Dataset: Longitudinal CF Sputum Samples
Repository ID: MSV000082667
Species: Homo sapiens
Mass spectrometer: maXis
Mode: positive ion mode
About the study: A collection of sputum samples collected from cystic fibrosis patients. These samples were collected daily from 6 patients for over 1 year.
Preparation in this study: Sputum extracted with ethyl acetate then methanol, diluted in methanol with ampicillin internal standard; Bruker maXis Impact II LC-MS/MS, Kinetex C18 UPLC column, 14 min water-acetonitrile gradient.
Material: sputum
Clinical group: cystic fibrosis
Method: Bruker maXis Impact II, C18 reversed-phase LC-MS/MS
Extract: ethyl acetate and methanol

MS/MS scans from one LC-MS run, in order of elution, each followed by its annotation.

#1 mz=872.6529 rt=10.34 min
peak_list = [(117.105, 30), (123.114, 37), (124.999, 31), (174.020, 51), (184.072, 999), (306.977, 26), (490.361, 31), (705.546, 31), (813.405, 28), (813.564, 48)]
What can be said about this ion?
Lipid: PC O-44:8 (C52H90NO7P, [M+H]+). Sum composition; the individual chains are not resolved.

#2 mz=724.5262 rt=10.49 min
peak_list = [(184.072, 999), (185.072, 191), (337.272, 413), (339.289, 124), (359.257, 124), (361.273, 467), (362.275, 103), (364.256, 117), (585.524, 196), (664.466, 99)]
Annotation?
Ion formula C41H75NO7P+; adduct and structure open. Likely class: Glycerophospholipids. Confidence 0.94.
Peak assignments: 337.272 C21H37O3+ | 359.257 C23H35O3+ | 361.273 C23H37O3+ | 664.466 C38H67NO6P+

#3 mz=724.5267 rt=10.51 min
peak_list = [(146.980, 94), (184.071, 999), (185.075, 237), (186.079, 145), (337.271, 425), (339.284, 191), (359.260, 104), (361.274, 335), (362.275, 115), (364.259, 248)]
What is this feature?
Ion formula C41H75NO7P+; adduct and structure open. Likely class: Glycerophospholipids. Confidence 0.94.
Peak assignments: 337.271 C21H37O3+ | 359.260 C26H33N+• | 361.274 C26H35N+•

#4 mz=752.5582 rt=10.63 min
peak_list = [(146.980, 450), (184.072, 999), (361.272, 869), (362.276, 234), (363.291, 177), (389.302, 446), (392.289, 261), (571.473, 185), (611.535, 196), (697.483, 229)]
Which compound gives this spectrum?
Ion formula C43H79NO7P+; adduct and structure open. Confidence 0.98.
Peak assignments: 361.272 C23H37O3+ | 363.291 C26H37N+• | 389.302 C25H41O3+ | 392.289 C20H43NO4P+ | 571.473 C40H61NO+• | 611.535 C41H71O3+

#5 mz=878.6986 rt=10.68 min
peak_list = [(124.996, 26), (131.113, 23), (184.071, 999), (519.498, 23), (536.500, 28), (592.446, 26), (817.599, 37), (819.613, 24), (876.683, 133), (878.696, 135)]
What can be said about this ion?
Level 3: PC O-44:5 | C52H96NO7P | [M+H]+. Only the total of carbons and double bonds is known.
